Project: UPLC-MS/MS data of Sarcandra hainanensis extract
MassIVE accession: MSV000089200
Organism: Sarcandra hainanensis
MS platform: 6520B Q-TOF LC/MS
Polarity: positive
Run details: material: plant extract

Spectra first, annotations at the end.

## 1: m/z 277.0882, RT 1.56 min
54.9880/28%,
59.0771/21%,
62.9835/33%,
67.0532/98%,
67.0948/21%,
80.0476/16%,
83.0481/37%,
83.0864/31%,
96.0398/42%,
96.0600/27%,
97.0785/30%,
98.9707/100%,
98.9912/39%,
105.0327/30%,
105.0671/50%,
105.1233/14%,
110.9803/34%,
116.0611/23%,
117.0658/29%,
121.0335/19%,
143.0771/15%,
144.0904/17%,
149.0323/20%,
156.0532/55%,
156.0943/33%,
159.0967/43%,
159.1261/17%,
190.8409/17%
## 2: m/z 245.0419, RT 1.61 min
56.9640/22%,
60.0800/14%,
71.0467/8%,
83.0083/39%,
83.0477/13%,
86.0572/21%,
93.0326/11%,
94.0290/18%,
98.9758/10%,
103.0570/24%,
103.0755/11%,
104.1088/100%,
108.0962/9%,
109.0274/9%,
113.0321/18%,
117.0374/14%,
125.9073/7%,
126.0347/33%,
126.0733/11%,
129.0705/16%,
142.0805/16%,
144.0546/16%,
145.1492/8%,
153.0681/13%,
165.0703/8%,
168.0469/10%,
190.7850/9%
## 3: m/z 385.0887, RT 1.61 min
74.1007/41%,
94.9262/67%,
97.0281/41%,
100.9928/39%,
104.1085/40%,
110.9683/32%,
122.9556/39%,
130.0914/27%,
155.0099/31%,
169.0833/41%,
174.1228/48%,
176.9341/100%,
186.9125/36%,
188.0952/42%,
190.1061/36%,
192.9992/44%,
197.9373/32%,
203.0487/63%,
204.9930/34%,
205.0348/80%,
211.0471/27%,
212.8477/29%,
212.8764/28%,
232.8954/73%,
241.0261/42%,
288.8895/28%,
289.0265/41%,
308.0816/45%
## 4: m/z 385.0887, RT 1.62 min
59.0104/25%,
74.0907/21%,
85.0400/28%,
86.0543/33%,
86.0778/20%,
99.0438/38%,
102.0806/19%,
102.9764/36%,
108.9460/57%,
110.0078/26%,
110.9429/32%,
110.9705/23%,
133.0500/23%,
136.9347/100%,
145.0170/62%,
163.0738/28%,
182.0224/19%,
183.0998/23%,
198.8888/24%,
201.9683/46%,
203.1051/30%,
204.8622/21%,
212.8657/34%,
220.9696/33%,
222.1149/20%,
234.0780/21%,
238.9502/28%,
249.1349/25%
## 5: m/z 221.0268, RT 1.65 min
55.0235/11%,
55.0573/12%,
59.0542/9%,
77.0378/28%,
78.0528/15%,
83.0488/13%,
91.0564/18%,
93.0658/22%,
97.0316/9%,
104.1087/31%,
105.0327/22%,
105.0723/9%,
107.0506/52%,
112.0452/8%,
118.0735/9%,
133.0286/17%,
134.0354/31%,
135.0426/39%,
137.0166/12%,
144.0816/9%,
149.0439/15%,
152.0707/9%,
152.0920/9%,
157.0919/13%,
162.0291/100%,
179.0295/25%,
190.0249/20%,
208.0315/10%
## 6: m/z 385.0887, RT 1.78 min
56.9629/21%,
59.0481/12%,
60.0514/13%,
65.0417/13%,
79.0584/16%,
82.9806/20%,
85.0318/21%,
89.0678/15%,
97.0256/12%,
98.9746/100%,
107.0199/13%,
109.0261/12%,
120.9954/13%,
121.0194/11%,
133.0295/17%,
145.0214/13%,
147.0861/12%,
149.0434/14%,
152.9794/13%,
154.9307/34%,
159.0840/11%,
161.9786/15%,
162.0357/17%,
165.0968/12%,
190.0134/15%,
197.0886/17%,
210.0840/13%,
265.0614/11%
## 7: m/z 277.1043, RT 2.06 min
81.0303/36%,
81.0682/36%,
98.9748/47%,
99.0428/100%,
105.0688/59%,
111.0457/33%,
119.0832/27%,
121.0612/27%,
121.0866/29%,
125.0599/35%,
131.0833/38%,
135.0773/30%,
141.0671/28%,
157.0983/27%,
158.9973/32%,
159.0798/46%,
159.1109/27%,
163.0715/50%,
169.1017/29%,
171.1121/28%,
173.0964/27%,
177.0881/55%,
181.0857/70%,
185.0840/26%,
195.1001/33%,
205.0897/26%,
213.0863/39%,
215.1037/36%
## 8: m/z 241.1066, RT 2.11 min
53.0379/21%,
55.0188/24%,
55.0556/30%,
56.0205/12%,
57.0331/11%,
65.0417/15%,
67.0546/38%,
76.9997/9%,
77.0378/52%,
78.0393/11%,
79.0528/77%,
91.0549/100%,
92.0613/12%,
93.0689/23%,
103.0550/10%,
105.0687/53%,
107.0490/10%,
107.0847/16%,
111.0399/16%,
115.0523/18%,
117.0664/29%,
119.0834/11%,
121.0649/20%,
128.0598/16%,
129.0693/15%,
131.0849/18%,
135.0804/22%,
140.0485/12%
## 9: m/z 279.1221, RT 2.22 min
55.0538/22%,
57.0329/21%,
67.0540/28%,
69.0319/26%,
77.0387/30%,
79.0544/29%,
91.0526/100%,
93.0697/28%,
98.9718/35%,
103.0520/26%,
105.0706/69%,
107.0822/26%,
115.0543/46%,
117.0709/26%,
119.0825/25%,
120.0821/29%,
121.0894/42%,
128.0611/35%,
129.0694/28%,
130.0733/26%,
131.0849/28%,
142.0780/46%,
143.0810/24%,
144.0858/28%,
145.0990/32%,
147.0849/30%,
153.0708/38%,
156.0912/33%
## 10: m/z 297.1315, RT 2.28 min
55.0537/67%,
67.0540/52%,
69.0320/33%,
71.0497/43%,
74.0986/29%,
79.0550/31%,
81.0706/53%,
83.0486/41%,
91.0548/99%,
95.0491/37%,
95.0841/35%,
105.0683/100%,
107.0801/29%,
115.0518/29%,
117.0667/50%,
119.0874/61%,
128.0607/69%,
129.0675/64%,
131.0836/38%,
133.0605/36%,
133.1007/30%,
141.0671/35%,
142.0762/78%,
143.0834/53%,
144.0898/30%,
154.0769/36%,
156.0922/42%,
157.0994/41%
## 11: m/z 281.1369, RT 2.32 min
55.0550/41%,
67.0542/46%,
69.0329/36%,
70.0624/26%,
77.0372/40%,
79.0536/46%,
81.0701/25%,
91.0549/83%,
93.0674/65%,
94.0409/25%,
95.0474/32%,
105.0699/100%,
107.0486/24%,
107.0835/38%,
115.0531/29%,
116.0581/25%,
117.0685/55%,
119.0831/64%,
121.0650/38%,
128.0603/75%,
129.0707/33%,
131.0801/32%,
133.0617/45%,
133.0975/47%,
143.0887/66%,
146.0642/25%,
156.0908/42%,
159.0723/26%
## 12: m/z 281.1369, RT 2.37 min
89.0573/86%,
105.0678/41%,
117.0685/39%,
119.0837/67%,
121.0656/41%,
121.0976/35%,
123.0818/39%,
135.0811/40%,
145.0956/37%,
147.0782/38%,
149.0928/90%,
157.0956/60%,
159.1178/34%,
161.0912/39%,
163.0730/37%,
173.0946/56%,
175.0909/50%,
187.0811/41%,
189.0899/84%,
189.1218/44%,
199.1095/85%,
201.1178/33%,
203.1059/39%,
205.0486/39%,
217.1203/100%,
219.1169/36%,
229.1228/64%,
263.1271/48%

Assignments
1 (277.0882): Unknown.
2 (245.0419): Unknown.
3 (385.0887): Not annotated.
4 (385.0887): Unassigned.
5 (221.0268): No confident match or formula.
6 (385.0887): Unknown.
7 (277.1043): No confident match or formula.
8 (241.1066): Likely formula C12H16O5 ([M+H]+, ion C12H17O5+). Confidence 0.95.
Structure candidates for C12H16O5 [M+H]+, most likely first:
  2-carboxyethyl-5-furanpentanoic acid, O=C(O)CCCCc1ccc(CCC(=O)O)o1 (0.08)
  CMPF, CCCc1oc(CCC(=O)O)c(C(=O)O)c1C (0.06)
  Cycloepoxylactone, CCCC1CC2=C(C(=O)O1)C(O)C1OC1C2O (0.04)
  not listed (0.82)
Peaks:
  135.0804 C9H11O+
  121.0649 C8H9O+
  119.0834 C9H11+
  115.0523 C9H7+
  107.0847 C8H11+
  107.0490 C7H7O+
  105.0687 C8H9+
  103.0550 C8H7+
  93.0689 C7H9+
  91.0549 C7H7+
  79.0528 C6H7+
  77.0378 C6H5+
  67.0546 C5H7+
  57.0331 C3H5O+
  55.0188 C3H3O+
  53.0379 C4H5+
9 (279.1221): Best formula C15H18O5 as [M+H]+; not identified further.
Peaks:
  115.0543 C9H7+
  105.0706 C8H9+
  93.0697 C7H9+
  91.0526 C7H7+
  79.0544 C6H7+
  77.0387 C6H5+
  69.0319 C4H5O+
  67.0540 C5H7+
  57.0329 C3H5O+
  55.0538 C4H7+
10 (297.1315): Likely formula C15H20O6 ([M+H]+, ion C15H21O6+).
Peaks:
  157.0994 C12H13+
  143.0834 C11H11+
  105.0683 C8H9+
  95.0841 C7H11+
  95.0491 C6H7O+
  91.0548 C7H7+
  83.0486 C5H7O+
  81.0706 C6H9+
  79.0550 C6H7+
  71.0497 C4H7O+
  69.0320 C4H5O+
  67.0540 C5H7+
  55.0537 C4H7+
11 (281.1369): Likely formula C15H20O5 ([M+H]+, ion C15H21O5+). Likely class: Prenol lipids. Confidence 0.93.
Structure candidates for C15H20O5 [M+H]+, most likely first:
  Artemisitene, C=C1C(=O)OC2OC3(C)CCC4C(C)CCC1C24OO3 (0.24)
  not listed (0.76)
Peaks:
  121.0650 C8H9O+
  117.0685 C9H9+
  115.0531 C9H7+
  107.0835 C8H11+
  107.0486 C7H7O+
  105.0699 C8H9+
  95.0474 C6H7O+
  91.0549 C7H7+
  81.0701 C6H9+
  79.0536 C6H7+
  77.0372 C6H5+
  69.0329 C4H5O+
  67.0542 C5H7+
  55.0550 C4H7+
12 (281.1369): Ion formula C15H21O5+; adduct and structure open. Confidence 1.00.
Peaks:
  263.1271 C15H19O4+
  217.1203 C14H17O2+
  203.1059 C13H15O2+
  199.1095 C14H15O+
  189.0899 C12H13O2+
  173.0946 C12H13O+
  163.0730 C10H11O2+
  147.0782 C10H11O+
  135.0811 C9H11O+
  121.0656 C8H9O+
  119.0837 C9H11+
  117.0685 C9H9+
  105.0678 C8H9+
